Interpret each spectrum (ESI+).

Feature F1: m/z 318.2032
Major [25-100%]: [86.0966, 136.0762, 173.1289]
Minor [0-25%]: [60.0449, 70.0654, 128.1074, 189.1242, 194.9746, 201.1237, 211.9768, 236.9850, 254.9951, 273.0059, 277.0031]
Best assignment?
C14H28N3O5+; most likely C14H27N3O5 as [M+H]+. No structure assigned. Likely class: Carboxylic acids and derivatives. It comes off at 114 s.
Peak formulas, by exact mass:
  60.0449 C2H6NO+
  70.0654 C4H8N+
  86.0966 C5H12N+
  128.1074 C7H14NO+
  136.0762 C8H10NO+
  173.1289 C8H17N2O2+
  189.1242 C8H17N2O3+
  201.1237 C9H17N2O3+
Ranked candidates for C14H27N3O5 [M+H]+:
  Ser-Ile-Val, CCC(C)C(NC(=O)C(N)CO)C(=O)NC(C(=O)O)C(C)C 35%
  Ser-Leu-Val, CC(C)CC(NC(=O)C(N)CO)C(=O)NC(C(=O)O)C(C)C 11%
  something else 54%

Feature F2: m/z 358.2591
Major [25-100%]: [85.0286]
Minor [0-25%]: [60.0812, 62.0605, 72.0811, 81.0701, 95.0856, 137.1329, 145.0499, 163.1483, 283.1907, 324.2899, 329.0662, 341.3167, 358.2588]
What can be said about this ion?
Lipid: CAR 12:1;O (C19H35NO5, [M+H]+). It comes off at 237 s.
Peak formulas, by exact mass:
  60.0812 C3H10N+
  62.0605 C2H8NO+
  72.0811 C4H10N+
  81.0701 C6H9+
  85.0286 C4H5O2+
  95.0856 C7H11+
  137.1329 C10H17+
  145.0499 C6H9O4+
  163.1483 C12H19+
  358.2588 C19H36NO5+ precursor

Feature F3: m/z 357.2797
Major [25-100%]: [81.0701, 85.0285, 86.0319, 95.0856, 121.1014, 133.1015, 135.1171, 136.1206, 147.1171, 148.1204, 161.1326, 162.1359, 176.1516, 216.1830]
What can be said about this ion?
Ion formula C24H37O2+; adduct and structure open. Likely class: Steroids and steroid derivatives. It comes off at 265 s.
Peak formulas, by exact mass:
  81.0701 C6H9+
  85.0285 C4H5O2+
  95.0856 C7H11+
  121.1014 C9H13+
  133.1015 C10H13+
  135.1171 C10H15+
  147.1171 C11H15+
  161.1326 C12H17+

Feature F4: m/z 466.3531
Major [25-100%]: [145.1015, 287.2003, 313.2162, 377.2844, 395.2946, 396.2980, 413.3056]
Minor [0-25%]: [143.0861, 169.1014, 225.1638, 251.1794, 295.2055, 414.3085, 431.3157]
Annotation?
C27H48NO5+; most likely C27H44O5 as [M+NH4]+. No structure assigned. It comes off at 285 s.
Peak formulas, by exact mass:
  143.0861 C11H11+
  145.1015 C11H13+
  169.1014 C13H13+
  225.1638 C17H21+
  251.1794 C19H23+
  377.2844 C27H37O+ (loss of H11NO4)
  395.2946 C27H39O2+ (loss of H9NO3)
  413.3056 C27H41O3+ (loss of 2 H2O + NH3)
  431.3157 C27H43O4+ (loss of H2O + NH3)
Ranked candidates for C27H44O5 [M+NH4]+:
  3alpha,12alpha-Dihydroxy-7-oxo-5beta-cholestan-26-oic acid, CC(CCCC(C)C1CCC2C3C(=O)CC4CC(O)CCC4(C)C3CC(O)C12C)C(=O)O 15%
  CC1(C)CCC(C(C)(O)C2CCC3(O)C4=CCC5CC(O)C(O)CC5(C)C4CCC23C)O1 4%
  something else 81%

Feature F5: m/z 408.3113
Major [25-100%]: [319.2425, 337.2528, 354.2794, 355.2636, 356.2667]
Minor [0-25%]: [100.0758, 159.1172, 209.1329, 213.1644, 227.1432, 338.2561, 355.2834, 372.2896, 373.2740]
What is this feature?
Ion formula C24H42NO4+; adduct and structure open. Likely class: Steroids and steroid derivatives. It comes off at 236 s.
Peak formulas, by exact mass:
  100.0758 C5H10NO+
  159.1172 C12H15+
  209.1329 C16H17+
  213.1644 C16H21+
  319.2425 C24H31+ (loss of H11NO4)
  337.2528 C24H33O+ (loss of H9NO3)
  354.2794 C24H36NO+ (loss of 3 H2O)
  355.2636 C24H35O2+ (loss of 2 H2O + NH3)
  372.2896 C24H38NO2+ (loss of 2 H2O)
  373.2740 C24H37O3+ (loss of H2O + NH3)

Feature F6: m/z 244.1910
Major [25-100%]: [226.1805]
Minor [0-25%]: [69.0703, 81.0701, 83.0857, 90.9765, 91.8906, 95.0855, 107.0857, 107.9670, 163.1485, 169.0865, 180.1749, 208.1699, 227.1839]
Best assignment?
C13H26NO3+; most likely C13H25NO3 as [M+H]+. No structure assigned. Likely class: Fatty Acyls. It comes off at 322 s.
Peak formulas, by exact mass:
  69.0703 C5H9+
  81.0701 C6H9+
  83.0857 C6H11+
  95.0855 C7H11+
  107.0857 C8H11+
  163.1485 C12H19+ (loss of CH7NO3)
  180.1749 C12H22N+ (loss of CH2O2 + H2O)
  208.1699 C13H22NO+ (loss of 2 H2O)
  226.1805 C13H24NO2+ (loss of H2O)
Ranked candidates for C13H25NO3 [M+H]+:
  13-amino-13-oxotridecanoic acid, NC(=O)CCCCCCCCCCCC(=O)O (in silico) 21%
  something else 79%

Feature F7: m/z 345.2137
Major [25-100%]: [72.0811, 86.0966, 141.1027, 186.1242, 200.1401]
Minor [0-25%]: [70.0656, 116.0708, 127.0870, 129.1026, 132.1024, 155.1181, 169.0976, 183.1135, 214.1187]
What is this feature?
C15H29N4O5+; most likely C15H28N4O5 as [M+H]+. No structure assigned. It comes off at 115 s.
Peak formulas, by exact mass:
  70.0656 C4H8N+
  72.0811 C4H10N+
  86.0966 C5H12N+
  116.0708 C5H10NO2+
  127.0870 C6H11N2O+
  129.1026 C6H13N2O+
  132.1024 C6H14NO2+
  141.1027 C7H13N2O+
  155.1181 C8H15N2O+
  169.0976 C8H13N2O2+
  183.1135 C9H15N2O2+
  186.1242 C8H16N3O2+
  200.1401 C9H18N3O2+
  214.1187 C9H16N3O3+

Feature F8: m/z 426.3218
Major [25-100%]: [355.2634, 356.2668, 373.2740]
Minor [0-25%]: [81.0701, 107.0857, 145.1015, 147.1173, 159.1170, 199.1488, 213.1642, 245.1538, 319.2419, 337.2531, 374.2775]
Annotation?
cholic acid, C24H40O5, [M+NH4]+, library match (level 2). SMILES CC(CCC(=O)O)C1CCC2C3C(O)CC4CC(O)CCC4(C)C3CC(O)C12C. It comes off at 275 s.
Peak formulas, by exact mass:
  81.0701 C6H9+
  107.0857 C8H11+
  145.1015 C11H13+
  147.1173 C11H15+
  159.1170 C12H15+
  199.1488 C15H19+
  213.1642 C16H21+
  337.2531 C24H33O+ (loss of H11NO4)
  355.2634 C24H35O2+ (loss of H9NO3)
  373.2740 C24H37O3+ (loss of 2 H2O + NH3)

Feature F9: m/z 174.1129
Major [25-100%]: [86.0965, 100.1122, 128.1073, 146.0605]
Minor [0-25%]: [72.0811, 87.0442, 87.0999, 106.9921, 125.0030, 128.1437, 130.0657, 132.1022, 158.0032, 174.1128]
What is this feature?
C8H16NO3+; most likely C8H15NO3 as [M+H]+. No structure assigned. Likely class: Carboxylic acids and derivatives. It comes off at 148 s.
Peak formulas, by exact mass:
  72.0811 C4H10N+
  86.0965 C5H12N+ (loss of C3H4O3)
  87.0442 C4H7O2+ (loss of C4H9NO)
  100.1122 C6H14N+ (loss of C2H2O3)
  128.1073 C7H14NO+ (loss of CH2O2)
  132.1022 C6H14NO2+ (loss of C2H2O)
  174.1128 C8H16NO3+ precursor
Ranked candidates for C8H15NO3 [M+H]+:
  N-acetyl-l-leucine, CC(=O)NC(CC(C)C)C(=O)O 43%
  N-Acetyl-allo-isoleucine, CCC(C)C(NC(C)=O)C(=O)O 7%
  N-acetyl-d-norleucine, CCCCC(NC(C)=O)C(=O)O 6%
  something else 44%

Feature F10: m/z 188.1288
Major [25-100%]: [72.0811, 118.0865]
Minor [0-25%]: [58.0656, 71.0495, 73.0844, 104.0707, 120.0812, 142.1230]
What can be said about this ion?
C9H18NO3+; most likely C9H17NO3 as [M+H]+. No structure assigned. Likely class: Carboxylic acids and derivatives. It comes off at 157 s.
Peak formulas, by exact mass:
  71.0495 C4H7O+
  72.0811 C4H10N+
  104.0707 C4H10NO2+ (loss of C5H8O)
  118.0865 C5H12NO2+ (loss of C4H6O)
  120.0812 C8H10N+ (loss of CH8O3)
  142.1230 C8H16NO+ (loss of CH2O2)
Ranked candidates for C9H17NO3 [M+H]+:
  2-(butanoylamino)pentanoic acid, CCCC(=O)NC(CCC)C(=O)O 6%
  3-methyl-2-(2-methylpropanoylamino)butanoic acid, CC(C)C(=O)NC(C(=O)O)C(C)C 6%
  Val-C4:0, CCCC(=O)NC(C(=O)O)C(C)C (in silico) 4%
  something else 84%

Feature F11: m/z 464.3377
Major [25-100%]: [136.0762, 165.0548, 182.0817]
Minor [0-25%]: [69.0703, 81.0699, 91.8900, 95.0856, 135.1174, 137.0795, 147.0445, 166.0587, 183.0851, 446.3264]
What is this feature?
C27H46NO5+; most likely C27H45NO5 as [M+H]+. No structure assigned. Likely class: Carboxylic acids and derivatives. It comes off at 326 s.
Peak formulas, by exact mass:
  69.0703 C5H9+
  81.0699 C6H9+
  95.0856 C7H11+
  136.0762 C8H10NO+
  147.0445 C9H7O2+
  165.0548 C9H9O3+
  182.0817 C9H12NO3+
  446.3264 C27H44NO4+ (loss of H2O)

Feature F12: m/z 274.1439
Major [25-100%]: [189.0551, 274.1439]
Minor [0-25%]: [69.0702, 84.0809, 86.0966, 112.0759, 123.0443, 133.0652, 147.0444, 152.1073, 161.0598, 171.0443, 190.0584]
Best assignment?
Ion formula C16H20NO3+; adduct and structure open. Likely class: Piperidines. It comes off at 219 s.
Peak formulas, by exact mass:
  69.0702 C5H9+
  84.0809 C5H10N+
  86.0966 C5H12N+
  112.0759 C6H10NO+
  123.0443 C7H7O2+
  133.0652 C9H9O+
  147.0444 C9H7O2+
  152.1073 C9H14NO+
  161.0598 C10H9O2+
  171.0443 C11H7O2+
  189.0551 C11H9O3+ (loss of C5H11N)
  274.1439 C16H20NO3+ precursor

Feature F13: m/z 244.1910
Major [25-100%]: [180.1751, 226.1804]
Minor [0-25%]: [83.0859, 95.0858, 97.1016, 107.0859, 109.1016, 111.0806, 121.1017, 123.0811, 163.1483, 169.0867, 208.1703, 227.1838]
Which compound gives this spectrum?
C13H26NO3+; most likely C13H25NO3 as [M+H]+. No structure assigned. Likely class: Fatty Acyls. It comes off at 281 s.
Peak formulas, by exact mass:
  83.0859 C6H11+
  95.0858 C7H11+
  97.1016 C7H13+
  107.0859 C8H11+
  109.1016 C8H13+
  111.0806 C7H11O+
  121.1017 C9H13+
  123.0811 C8H11O+
  163.1483 C12H19+ (loss of CH7NO3)
  180.1751 C12H22N+ (loss of CH2O2 + H2O)
  208.1703 C13H22NO+ (loss of 2 H2O)
  226.1804 C13H24NO2+ (loss of H2O)
Ranked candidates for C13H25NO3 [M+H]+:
  13-amino-13-oxotridecanoic acid, NC(=O)CCCCCCCCCCCC(=O)O (in silico) 21%
  something else 79%

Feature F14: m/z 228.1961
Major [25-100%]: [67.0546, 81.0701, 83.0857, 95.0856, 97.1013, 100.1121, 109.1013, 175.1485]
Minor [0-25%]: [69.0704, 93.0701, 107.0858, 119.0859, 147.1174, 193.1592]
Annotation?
Ion formula C13H26NO2+; adduct and structure open. It comes off at 266 s.
Peak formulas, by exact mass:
  67.0546 C5H7+
  69.0704 C5H9+
  81.0701 C6H9+
  83.0857 C6H11+
  93.0701 C7H9+
  95.0856 C7H11+
  97.1013 C7H13+
  107.0858 C8H11+
  109.1013 C8H13+
  119.0859 C9H11+
  147.1174 C11H15+ (loss of C2H11NO2)
  175.1485 C13H19+ (loss of 2 H2O + NH3)
  193.1592 C13H21O+ (loss of H2O + NH3)

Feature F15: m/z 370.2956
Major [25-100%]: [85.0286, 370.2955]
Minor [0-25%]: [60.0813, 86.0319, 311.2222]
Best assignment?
Lipid: CAR 14:1 (C21H39NO4, [M+H]+). It comes off at 287 s.
Peak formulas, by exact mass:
  60.0813 C3H10N+
  85.0286 C4H5O2+
  311.2222 C18H31O4+ (loss of C3H9N)
  370.2955 C21H40NO4+ precursor

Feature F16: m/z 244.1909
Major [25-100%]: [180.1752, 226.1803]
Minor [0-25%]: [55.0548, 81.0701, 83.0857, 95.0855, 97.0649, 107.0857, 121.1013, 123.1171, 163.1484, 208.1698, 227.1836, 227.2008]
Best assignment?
C13H26NO3+; most likely C13H25NO3 as [M+H]+. No structure assigned. Likely class: Fatty Acyls. It comes off at 298 s.
Peak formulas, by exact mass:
  55.0548 C4H7+
  81.0701 C6H9+
  83.0857 C6H11+
  95.0855 C7H11+
  97.0649 C6H9O+
  107.0857 C8H11+
  121.1013 C9H13+
  123.1171 C9H15+
  163.1484 C12H19+ (loss of CH7NO3)
  180.1752 C12H22N+ (loss of CH2O2 + H2O)
  208.1698 C13H22NO+ (loss of 2 H2O)
  226.1803 C13H24NO2+ (loss of H2O)
Ranked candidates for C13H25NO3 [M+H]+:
  13-amino-13-oxotridecanoic acid, NC(=O)CCCCCCCCCCCC(=O)O (in silico) 21%
  something else 79%

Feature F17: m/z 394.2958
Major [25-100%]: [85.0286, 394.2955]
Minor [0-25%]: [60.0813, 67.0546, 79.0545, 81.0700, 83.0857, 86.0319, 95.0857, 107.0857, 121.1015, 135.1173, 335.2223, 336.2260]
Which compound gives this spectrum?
[M+H]+ of CAR 16:3, C23H39NO4 (rule-based lipid annotation). Double-bond position and branching are not determined. It comes off at 295 s.
Peak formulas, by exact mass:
  60.0813 C3H10N+
  67.0546 C5H7+
  79.0545 C6H7+
  81.0700 C6H9+
  83.0857 C6H11+
  85.0286 C4H5O2+
  95.0857 C7H11+
  107.0857 C8H11+
  121.1015 C9H13+
  135.1173 C10H15+
  335.2223 C20H31O4+ (loss of C3H9N)
  394.2955 C23H40NO4+ precursor

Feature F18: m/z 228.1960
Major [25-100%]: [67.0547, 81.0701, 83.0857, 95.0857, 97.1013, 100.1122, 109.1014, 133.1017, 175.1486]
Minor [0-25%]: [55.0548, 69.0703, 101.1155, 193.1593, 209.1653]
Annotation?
Ion formula C13H26NO2+; adduct and structure open. It comes off at 279 s.
Peak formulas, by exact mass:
  55.0548 C4H7+
  67.0547 C5H7+
  69.0703 C5H9+
  81.0701 C6H9+
  83.0857 C6H11+
  95.0857 C7H11+
  97.1013 C7H13+
  100.1122 C6H14N+
  109.1014 C8H13+
  133.1017 C10H13+ (loss of C3H13NO2)
  175.1486 C13H19+ (loss of 2 H2O + NH3)
  193.1593 C13H21O+ (loss of H2O + NH3)

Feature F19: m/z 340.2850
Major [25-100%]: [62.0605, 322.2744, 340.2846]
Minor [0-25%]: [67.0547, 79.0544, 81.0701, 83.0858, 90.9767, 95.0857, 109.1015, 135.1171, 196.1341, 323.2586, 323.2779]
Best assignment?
Ion formula C20H38NO3+; adduct and structure open. It comes off at 312 s.
Peak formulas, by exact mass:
  62.0605 C2H8NO+
  67.0547 C5H7+
  79.0544 C6H7+
  81.0701 C6H9+
  83.0858 C6H11+
  95.0857 C7H11+
  109.1015 C8H13+
  135.1171 C10H15+
  196.1341 C11H18NO2+
  322.2744 C20H36NO2+ (loss of H2O)
  323.2586 C20H35O3+ (loss of NH3)
  340.2846 C20H38NO3+ precursor

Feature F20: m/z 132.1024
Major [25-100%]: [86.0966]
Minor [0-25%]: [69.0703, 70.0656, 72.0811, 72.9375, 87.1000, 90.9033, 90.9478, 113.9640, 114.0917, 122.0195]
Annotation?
C6H14NO2+; most likely C6H13NO2 as [M+H]+. No structure assigned. Likely class: Carboxylic acids and derivatives. It comes off at 112 s.
Peak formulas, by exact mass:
  70.0656 C4H8N+ (loss of C2H6O2)
  72.0811 C4H10N+ (loss of C2H4O2)
  86.0966 C5H12N+ (loss of CH2O2)
  114.0917 C6H12NO+ (loss of H2O)
Ranked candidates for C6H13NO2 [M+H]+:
  Leucine, CC(C)CC(N)C(=O)O 29%
  Isoleucine, CCC(C)C(N)C(=O)O 12%
  Norleucine, CCCCC(N)C(=O)O 5%
  something else 54%

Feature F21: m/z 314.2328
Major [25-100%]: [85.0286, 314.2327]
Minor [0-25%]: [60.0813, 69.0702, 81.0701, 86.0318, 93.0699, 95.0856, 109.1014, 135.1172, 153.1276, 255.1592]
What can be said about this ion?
[M+H]+ of CAR 10:1, C17H31NO4 (rule-based lipid annotation). It comes off at 216 s.
Peak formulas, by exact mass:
  60.0813 C3H10N+
  69.0702 C5H9+
  81.0701 C6H9+
  85.0286 C4H5O2+
  109.1014 C8H13+
  135.1172 C10H15+
  153.1276 C10H17O+
  255.1592 C14H23O4+ (loss of C3H9N)
  314.2327 C17H32NO4+ precursor

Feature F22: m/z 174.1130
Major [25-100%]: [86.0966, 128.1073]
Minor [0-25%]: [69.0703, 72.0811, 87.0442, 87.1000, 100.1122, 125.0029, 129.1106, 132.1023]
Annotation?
[M+H]+ of N-acetyl-l-leucine (C8H15NO3); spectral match. CC(=O)NC(CC(C)C)C(=O)O The isomer N-Acetyl-D-allo-isoleucine (CCC(C)C(N=C(C)O)C(=O)O) fits about as well. It comes off at 137 s.
Peak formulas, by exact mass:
  86.0966 C5H12N+ (loss of C3H4O3)
  128.1073 C7H14NO+ (loss of CH2O2)
  132.1023 C6H14NO2+ (loss of C2H2O)

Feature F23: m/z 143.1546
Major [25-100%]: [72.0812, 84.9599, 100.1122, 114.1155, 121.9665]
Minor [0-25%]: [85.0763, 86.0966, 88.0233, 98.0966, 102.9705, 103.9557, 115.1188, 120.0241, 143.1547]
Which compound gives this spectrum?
Ion formula C8H19N2+; adduct and structure open. It comes off at 278 s.
Peak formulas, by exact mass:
  72.0812 C4H10N+ (loss of C4H9N)
  85.0763 C4H9N2+ (loss of C4H10)
  86.0966 C5H12N+ (loss of C3H7N)
  98.0966 C6H12N+ (loss of C2H7N)
  100.1122 C6H14N+ (loss of C2H5N)
  143.1547 C8H19N2+ precursor

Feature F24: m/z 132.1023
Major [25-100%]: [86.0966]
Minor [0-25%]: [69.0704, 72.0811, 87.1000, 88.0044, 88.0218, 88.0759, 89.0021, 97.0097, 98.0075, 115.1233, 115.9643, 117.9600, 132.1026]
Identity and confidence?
C6H14NO2+; most likely C6H13NO2 as [M+H]+. No structure assigned. It comes off at 330 s.
Peak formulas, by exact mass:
  69.0704 C5H9+ (loss of CH5NO2)
  72.0811 C4H10N+ (loss of C2H4O2)
  86.0966 C5H12N+ (loss of CH2O2)
  88.0759 C4H10NO+ (loss of C2H4O)
  132.1026 C6H14NO2+ precursor
Ranked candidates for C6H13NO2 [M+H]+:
  Leucine, CC(C)CC(N)C(=O)O 13%
  Isoleucine, CCC(C)C(N)C(=O)O 6%
  Norleucine, CCCCC(N)C(=O)O 4%
  something else 77%

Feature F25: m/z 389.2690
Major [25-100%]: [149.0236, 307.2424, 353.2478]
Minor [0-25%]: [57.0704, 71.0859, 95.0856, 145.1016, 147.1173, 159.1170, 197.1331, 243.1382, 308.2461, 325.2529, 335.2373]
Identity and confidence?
Ion formula C24H37O4+; adduct and structure open. Likely class: Steroids and steroid derivatives. It comes off at 219 s.
Peak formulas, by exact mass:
  57.0704 C4H9+
  71.0859 C5H11+
  95.0856 C7H11+
  145.1016 C11H13+
  147.1173 C11H15+
  149.0236 C8H5O3+
  159.1170 C12H15+
  197.1331 C15H17+
  243.1382 C16H19O2+
  307.2424 C23H31+ (loss of CH6O4)
  325.2529 C23H33O+ (loss of CH2O2 + H2O)
  335.2373 C24H31O+ (loss of 3 H2O)
  353.2478 C24H33O2+ (loss of 2 H2O)

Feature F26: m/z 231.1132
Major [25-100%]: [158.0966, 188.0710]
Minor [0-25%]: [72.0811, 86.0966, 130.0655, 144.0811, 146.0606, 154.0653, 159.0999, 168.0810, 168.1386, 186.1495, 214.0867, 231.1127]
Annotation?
Formula C13H14N2O2, ion [M+H]+. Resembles Tetrahydroharman-3-carboxylic acid (CC1NC(C(=O)O)Cc2c1[nH]c1ccccc21) but not peak for peak; possibly an isomer. It comes off at 137 s.
Peak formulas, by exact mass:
  130.0655 C9H8N+
  144.0811 C10H10N+ (loss of C3H5NO2)
  146.0606 C9H8NO+ (loss of C4H7NO)
  154.0653 C11H8N+ (loss of C2H7NO2)
  158.0966 C11H12N+ (loss of C2H3NO2)
  168.0810 C12H10N+ (loss of CH5NO2)
  188.0710 C11H10NO2+ (loss of C2H5N)
  214.0867 C13H12NO2+ (loss of NH3)
  231.1127 C13H15N2O2+ precursor

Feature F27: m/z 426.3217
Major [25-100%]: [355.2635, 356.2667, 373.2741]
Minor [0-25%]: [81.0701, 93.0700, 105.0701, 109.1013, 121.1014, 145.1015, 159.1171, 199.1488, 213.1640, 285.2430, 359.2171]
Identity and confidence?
Formula C24H40O5, ion [M+NH4]+. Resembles cholic acid (CC(CCC(=O)O)C1CCC2C3C(O)CC4CC(O)CCC4(C)C3CC(O)C12C) but not peak for peak; possibly an isomer. It comes off at 286 s.
Peak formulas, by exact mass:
  81.0701 C6H9+
  93.0700 C7H9+
  105.0701 C8H9+
  121.1014 C9H13+
  145.1015 C11H13+
  159.1171 C12H15+
  199.1488 C15H19+
  213.1640 C16H21+
  355.2635 C24H35O2+ (loss of H9NO3)
  373.2741 C24H37O3+ (loss of 2 H2O + NH3)

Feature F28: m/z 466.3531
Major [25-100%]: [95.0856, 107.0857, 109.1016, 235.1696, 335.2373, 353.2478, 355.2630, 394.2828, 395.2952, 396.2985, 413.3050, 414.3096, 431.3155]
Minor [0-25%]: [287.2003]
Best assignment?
C27H48NO5+; most likely C27H44O5 as [M+NH4]+. No structure assigned. It comes off at 273 s.
Peak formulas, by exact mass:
  95.0856 C7H11+
  107.0857 C8H11+
  109.1016 C8H13+
  235.1696 C15H23O2+
  335.2373 C24H31O+
  353.2478 C24H33O2+
  355.2630 C24H35O2+
  395.2952 C27H39O2+ (loss of H9NO3)
  413.3050 C27H41O3+ (loss of 2 H2O + NH3)
  431.3155 C27H43O4+ (loss of H2O + NH3)
Ranked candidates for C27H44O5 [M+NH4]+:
  C=CCC1C(O)C2C(CC(O)C3(C)C(C(C)CCC(=O)O)CCC23)C2(C)CCC(O)CC12 7%
  CC(C)CC1(O)CC(C)C2C1C(=O)C1C3C(O)C(O)C4CC(O)CCC4(C)C3CCC12C 6%
  C=CCOC(=O)CCC(C)C1CCC2C3C(O)CC4CC(O)CCC4(C)C3CC(O)C12C 5%
  C=CCC1(O)CC2CC(O)CCC2(C)C2CC(O)C3(C)C(C(C)CCC(=O)O)CCC3C21 4%
  something else 78%

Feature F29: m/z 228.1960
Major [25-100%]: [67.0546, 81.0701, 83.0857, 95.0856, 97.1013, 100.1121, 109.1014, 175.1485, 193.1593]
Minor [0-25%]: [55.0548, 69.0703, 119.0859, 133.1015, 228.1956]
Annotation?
Ion formula C13H26NO2+; adduct and structure open. Likely class: Fatty Acyls. It comes off at 244 s.
Peak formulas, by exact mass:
  55.0548 C4H7+
  67.0546 C5H7+
  69.0703 C5H9+
  81.0701 C6H9+
  83.0857 C6H11+
  95.0856 C7H11+
  97.1013 C7H13+
  100.1121 C6H14N+
  109.1014 C8H13+
  119.0859 C9H11+
  133.1015 C10H13+ (loss of C3H13NO2)
  175.1485 C13H19+ (loss of 2 H2O + NH3)
  193.1593 C13H21O+ (loss of H2O + NH3)
  228.1956 C13H26NO2+ precursor

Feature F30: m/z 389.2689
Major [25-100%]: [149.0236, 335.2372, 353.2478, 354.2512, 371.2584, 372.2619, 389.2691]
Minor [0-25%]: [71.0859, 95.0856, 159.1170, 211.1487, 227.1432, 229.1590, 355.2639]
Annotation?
Ion formula C24H37O4+; adduct and structure open. Likely class: Steroids and steroid derivatives. It comes off at 230 s.
Peak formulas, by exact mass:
  71.0859 C5H11+
  95.0856 C7H11+
  149.0236 C8H5O3+
  159.1170 C12H15+
  211.1487 C16H19+
  227.1432 C16H19O+
  229.1590 C16H21O+
  335.2372 C24H31O+ (loss of 3 H2O)
  353.2478 C24H33O2+ (loss of 2 H2O)
  371.2584 C24H35O3+ (loss of H2O)
  389.2691 C24H37O4+ precursor

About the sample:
Organism or sample type: Homo sapiens
Acquired on: Q Exactive
Preparation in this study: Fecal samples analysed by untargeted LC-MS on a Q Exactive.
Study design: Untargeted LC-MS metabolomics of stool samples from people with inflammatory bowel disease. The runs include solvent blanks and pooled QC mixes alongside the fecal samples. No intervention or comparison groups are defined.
Clinical group: inflammatory bowel disease
Material: feces
Study: IBD Stool Samples Metabolomics
Keywords: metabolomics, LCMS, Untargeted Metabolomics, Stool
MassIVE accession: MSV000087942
